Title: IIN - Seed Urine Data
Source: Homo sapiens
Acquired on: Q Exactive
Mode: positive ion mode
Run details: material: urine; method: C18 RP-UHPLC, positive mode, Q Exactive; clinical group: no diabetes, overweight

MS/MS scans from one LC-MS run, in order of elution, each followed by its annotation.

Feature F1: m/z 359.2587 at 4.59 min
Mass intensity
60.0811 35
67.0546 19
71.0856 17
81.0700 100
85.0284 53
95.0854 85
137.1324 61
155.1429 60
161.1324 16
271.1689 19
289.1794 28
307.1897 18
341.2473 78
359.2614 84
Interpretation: Ion formula C23H35O3+; adduct and structure open. Estimated probability 0.99.

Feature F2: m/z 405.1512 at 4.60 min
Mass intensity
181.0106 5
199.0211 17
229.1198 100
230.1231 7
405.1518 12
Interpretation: Fragments: 229.1198 C13H18NaO2+, 199.0211 C6H8NaO6+, 181.0106 C6H6NaO5+. Ion C19H26NaO8+, likely [M+Na]+ of C19H26O8; structure open. Likely class: Organooxygen compounds. Estimated probability 0.99.
Ranked candidates for C19H26O8 [M+Na]+: CC(C)Cc1ccc(C(C)C(=O)OC2OC(C(=O)O)C(O)C(O)C2O)cc1: 0.48 | none of these: 0.52

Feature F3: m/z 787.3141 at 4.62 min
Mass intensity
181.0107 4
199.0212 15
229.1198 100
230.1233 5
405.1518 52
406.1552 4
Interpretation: Ion formula C38H52NaO16+; adduct and structure open. Likely class: Organooxygen compounds. Estimated probability 0.97.

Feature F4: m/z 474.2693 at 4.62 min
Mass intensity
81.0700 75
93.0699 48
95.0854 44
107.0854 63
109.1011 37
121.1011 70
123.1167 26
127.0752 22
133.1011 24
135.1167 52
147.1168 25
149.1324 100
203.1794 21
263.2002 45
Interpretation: Main product ions: 149.1324 C11H17+, 121.1011 C9H13+, 107.0854 C8H11+, 81.0700 C6H9+. Ion C23H40NO9+, likely [M+NH4]+ of C23H36O9; structure open. Estimated probability 0.95.

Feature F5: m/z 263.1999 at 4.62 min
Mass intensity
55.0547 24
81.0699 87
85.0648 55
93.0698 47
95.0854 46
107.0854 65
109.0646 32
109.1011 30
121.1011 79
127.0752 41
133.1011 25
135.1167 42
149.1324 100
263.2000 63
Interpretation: Ion formula C17H27O2+; adduct and structure open. Estimated probability 1.00. Co-elutes with F4, which gives this ion as a fragment: possibly formed in the source.

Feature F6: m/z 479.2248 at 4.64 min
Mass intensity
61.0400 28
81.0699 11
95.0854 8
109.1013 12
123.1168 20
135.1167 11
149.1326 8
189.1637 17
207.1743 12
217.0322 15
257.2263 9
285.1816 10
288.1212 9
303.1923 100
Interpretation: Peaks explained: 303.1923 C17H28NaO3+, 217.0322 C6H10NaO7+, 207.1743 C14H23O+, 189.1637 C14H21+, 123.1168 C9H15+, 109.1013 C8H13+. Ion C23H36NaO9+, likely [M+Na]+ of C23H36O9; structure open. Estimated probability 0.95.

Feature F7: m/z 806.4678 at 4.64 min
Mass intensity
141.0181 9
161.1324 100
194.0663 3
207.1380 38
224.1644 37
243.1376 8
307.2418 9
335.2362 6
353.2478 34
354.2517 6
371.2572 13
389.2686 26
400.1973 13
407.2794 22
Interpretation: Unknown.

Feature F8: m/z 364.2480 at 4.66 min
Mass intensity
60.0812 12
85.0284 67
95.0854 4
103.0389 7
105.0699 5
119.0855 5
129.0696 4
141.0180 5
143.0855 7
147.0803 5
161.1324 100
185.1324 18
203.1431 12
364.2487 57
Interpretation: Fragment formulas: 185.1324 C14H17+, 161.1324 C12H17+, 85.0284 C4H5O2+, 60.0812 C3H10N+. acylcarnitine; CAR 14:4; C21H33NO4; [M+H]+.

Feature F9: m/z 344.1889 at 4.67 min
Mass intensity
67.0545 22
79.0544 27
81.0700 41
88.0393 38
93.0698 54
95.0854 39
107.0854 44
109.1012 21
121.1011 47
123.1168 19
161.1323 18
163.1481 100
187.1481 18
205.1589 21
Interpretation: Tentative composition C17H30NO4S+. Estimated probability 0.88.

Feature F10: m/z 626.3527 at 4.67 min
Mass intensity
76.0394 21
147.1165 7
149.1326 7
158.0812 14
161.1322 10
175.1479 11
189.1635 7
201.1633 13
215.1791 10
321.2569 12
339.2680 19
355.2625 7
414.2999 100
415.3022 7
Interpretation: Main product ions: 414.2999 C26H40NO3+, 339.2680 C24H35O+, 158.0812 C7H12NO3+, 76.0394 C2H6NO2+. Ion C32H52NO11+, likely [M+H]+ of C32H51NO11; structure open. Likely class: Steroids and steroid derivatives. Estimated probability 0.96.
Ranked candidates for C32H51NO11 [M+H]+: Glycochenodeoxycholic acid 3-glucuronide, CC(CCC(=O)NCC(=O)O)C1CCC2C3C(O)CC4CC(OC5OC(C(=O)O)C(O)C(O)C5O)CCC4(C)C3CCC12C: 0.17 | CC(CCC(=O)NCC(=O)O)C1CCC2C3CCC4CC(OC5OC(C(=O)O)C(O)C(O)C5O)CCC4(C)C3CC(O)C12C (in silico): 0.12 | none of these: 0.71

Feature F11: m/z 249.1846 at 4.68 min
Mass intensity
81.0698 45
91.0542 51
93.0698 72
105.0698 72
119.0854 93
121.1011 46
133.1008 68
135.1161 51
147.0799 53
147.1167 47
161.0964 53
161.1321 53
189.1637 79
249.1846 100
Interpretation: Ion formula C16H25O2+; adduct and structure open. Estimated probability 1.00.

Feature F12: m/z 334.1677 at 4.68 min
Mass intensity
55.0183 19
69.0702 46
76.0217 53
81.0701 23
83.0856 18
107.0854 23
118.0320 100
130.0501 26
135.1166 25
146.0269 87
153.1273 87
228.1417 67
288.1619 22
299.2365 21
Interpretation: Ion C15H28NO5S+, likely [M+H]+ of C15H27NO5S; structure open. Likely class: Carboxylic acids and derivatives. Estimated probability 0.99.
Ranked candidates for C15H27NO5S [M+H]+: CCCCCCCC(CC(=O)O)SCC(NC(C)=O)C(=O)O (in silico): 0.11 | CCCCCCCC(O)CC(=O)SCC(NC(C)=O)C(=O)O (in silico): 0.04 | none of these: 0.85

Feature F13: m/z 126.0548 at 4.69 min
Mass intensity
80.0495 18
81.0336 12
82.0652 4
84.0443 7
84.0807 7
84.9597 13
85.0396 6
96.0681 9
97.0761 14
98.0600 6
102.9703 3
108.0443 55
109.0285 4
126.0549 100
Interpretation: Ion C6H8NO2+, likely [M+H]+ of C6H7NO2; structure open. Estimated probability 0.91.
Ranked candidates for C6H7NO2 [M+H]+: 4-aminobenzene-1,3-diol, Nc1ccc(O)cc1O: 0.14 | 4-Aminocatechol, Nc1ccc(O)c(O)c1: 0.12 | 3-aminobenzene-1,2-diol, Nc1cccc(O)c1O: 0.07 | 2-aminobenzene-1,3-diol, Nc1c(O)cccc1O: 0.05 | aminohydroquinone, Nc1cc(O)ccc1O: 0.04 | none of these: 0.58

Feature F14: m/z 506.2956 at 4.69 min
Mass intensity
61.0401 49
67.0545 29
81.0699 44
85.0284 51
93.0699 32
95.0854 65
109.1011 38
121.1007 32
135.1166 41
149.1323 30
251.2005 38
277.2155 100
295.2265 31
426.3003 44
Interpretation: Fragment formulas: 277.2155 C18H29O2+, 95.0854 C7H11+, 85.0284 C4H5O2+, 81.0699 C6H9+. Ion C24H44NO10+, likely [M+NH4]+ of C24H40O10; structure open. Estimated probability 0.91.

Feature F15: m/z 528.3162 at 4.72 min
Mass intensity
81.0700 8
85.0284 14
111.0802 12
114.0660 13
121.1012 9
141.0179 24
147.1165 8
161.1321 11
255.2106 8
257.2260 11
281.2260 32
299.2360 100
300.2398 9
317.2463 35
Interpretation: Assigned ions: 317.2463 C21H33O2+, 299.2360 C21H31O+. Ion C27H46NO9+, likely [M+NH4]+ of C27H42O9; structure open. Likely class: Steroids and steroid derivatives. Estimated probability 0.94.

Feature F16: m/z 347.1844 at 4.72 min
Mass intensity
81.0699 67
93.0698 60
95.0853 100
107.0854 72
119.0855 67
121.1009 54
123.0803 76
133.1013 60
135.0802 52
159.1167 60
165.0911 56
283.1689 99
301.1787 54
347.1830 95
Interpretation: Peaks explained: 283.1689 C19H23O2+, 123.0803 C8H11O+, 107.0854 C8H11+, 95.0853 C7H11+. Ion formula C20H27O5+; adduct and structure open. Estimated probability 1.00.

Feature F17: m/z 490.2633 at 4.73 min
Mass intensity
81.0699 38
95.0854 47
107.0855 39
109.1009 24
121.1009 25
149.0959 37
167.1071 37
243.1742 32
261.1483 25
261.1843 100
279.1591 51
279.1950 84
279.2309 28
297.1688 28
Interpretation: Ion C23H40NO10+, likely [M+NH4]+ of C23H36O10; structure open. Estimated probability 0.97.

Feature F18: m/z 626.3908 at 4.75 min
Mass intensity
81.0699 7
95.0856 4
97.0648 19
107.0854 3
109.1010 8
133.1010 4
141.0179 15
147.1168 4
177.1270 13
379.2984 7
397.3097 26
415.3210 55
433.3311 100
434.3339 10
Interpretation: Ion C33H56NO10+, likely [M+NH4]+ of C33H52O10; structure open. Likely class: Steroids and steroid derivatives. Estimated probability 0.91.

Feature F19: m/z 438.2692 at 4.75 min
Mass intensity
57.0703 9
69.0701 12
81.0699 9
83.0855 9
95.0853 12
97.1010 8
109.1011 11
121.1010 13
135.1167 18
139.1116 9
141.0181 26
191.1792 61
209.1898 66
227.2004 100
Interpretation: Ion C20H40NO9+, likely [M+NH4]+ of C20H36O9; structure open. Likely class: Fatty Acyls. Estimated probability 0.99.

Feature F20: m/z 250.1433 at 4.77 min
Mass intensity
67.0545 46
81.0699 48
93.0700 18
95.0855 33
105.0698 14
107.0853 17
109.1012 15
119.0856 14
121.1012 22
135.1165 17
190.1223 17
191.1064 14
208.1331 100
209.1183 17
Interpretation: Ion formula C14H20NO3+; adduct and structure open. Estimated probability 0.99.

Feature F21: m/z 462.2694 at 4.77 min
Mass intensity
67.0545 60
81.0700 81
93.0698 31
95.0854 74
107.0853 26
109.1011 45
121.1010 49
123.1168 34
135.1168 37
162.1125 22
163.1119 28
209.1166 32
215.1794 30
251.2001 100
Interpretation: Ion formula C22H40NO9+; adduct and structure open. Estimated probability 0.93.

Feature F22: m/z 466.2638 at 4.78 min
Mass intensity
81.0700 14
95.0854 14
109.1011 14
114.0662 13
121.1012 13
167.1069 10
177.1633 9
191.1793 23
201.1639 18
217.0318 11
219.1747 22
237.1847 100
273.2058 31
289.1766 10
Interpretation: Ion C21H40NO10+, likely [M+NH4]+ of C21H36O10; structure open. Estimated probability 0.97.

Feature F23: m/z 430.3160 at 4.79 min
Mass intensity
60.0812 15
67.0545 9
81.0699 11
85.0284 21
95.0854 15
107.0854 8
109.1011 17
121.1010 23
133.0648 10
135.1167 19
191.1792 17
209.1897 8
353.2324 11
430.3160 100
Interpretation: Main product ions: 121.1010 C9H13+, 85.0284 C4H5O2+. Fragments are those of a acylcarnitine. Mass fits CAR 16:1;O2, C23H43NO6, as [M+H]+. The places of the oxygens and of any double bond are not determined.

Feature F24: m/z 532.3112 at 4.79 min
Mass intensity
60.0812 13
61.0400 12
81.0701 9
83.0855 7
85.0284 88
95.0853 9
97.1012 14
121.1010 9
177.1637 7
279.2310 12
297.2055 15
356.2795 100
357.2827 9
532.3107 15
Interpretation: Ion formula C26H46NO10+; adduct and structure open. Another ion of the same compound would help confirm this. Estimated probability 0.92.

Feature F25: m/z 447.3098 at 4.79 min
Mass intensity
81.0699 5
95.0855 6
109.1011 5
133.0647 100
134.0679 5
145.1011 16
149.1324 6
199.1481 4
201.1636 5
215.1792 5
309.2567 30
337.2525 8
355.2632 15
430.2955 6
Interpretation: Fragments: 309.2567 C23H33+, 133.0647 C9H9O+. Ion C27H43O5+, likely [M+H]+ of C27H42O5; structure open. Estimated probability 0.71.

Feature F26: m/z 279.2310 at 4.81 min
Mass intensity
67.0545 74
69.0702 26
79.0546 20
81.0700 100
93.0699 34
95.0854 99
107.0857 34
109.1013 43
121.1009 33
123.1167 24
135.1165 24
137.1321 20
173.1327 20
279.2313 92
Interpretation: Fragments: 95.0854 C7H11+, 81.0700 C6H9+, 67.0545 C5H7+. Ion formula C18H31O2+; adduct and structure open. Likely class: Fatty Acyls. Estimated probability 1.00.

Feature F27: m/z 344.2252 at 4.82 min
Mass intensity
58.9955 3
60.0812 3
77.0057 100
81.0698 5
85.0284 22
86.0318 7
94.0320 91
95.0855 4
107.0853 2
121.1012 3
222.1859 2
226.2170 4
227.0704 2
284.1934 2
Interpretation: Ion formula C18H34NO3S+; adduct and structure open. Estimated probability 0.93.

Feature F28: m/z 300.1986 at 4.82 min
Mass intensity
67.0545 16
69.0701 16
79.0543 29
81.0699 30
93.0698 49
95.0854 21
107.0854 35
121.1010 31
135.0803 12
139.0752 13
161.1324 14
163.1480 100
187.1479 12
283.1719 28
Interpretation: Ion formula C16H30NO2S+; adduct and structure open. Estimated probability 0.93.

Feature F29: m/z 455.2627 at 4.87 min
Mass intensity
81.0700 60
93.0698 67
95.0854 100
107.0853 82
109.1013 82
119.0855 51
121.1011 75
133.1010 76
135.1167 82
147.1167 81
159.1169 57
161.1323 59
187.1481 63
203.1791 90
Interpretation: Ion formula C24H39O8+; adduct and structure open. Estimated probability 0.93.

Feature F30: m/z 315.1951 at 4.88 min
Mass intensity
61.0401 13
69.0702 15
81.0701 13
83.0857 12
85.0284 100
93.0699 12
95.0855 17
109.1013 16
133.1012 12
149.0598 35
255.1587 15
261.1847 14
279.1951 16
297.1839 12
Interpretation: Ion formula C20H27O3+; adduct and structure open. Estimated probability 1.00.

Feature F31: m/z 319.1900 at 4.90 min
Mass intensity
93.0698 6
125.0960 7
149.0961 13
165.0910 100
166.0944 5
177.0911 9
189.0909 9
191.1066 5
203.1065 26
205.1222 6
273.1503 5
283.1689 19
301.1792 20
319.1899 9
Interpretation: Ion formula C19H27O4+; adduct and structure open. Estimated probability 1.00.

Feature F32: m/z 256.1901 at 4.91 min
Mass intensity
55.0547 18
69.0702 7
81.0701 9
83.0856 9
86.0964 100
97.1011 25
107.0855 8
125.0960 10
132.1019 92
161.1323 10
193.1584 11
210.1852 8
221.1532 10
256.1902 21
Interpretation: Ion formula C14H26NO3+; adduct and structure open. Likely class: Carboxylic acids and derivatives. Estimated probability 1.00.

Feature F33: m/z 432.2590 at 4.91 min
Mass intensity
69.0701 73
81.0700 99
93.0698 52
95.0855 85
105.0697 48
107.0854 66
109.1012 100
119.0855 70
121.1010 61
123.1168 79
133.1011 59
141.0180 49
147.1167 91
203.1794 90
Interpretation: Ion C21H38NO8+, likely [M+NH4]+ of C21H34O8; structure open. Estimated probability 0.91.
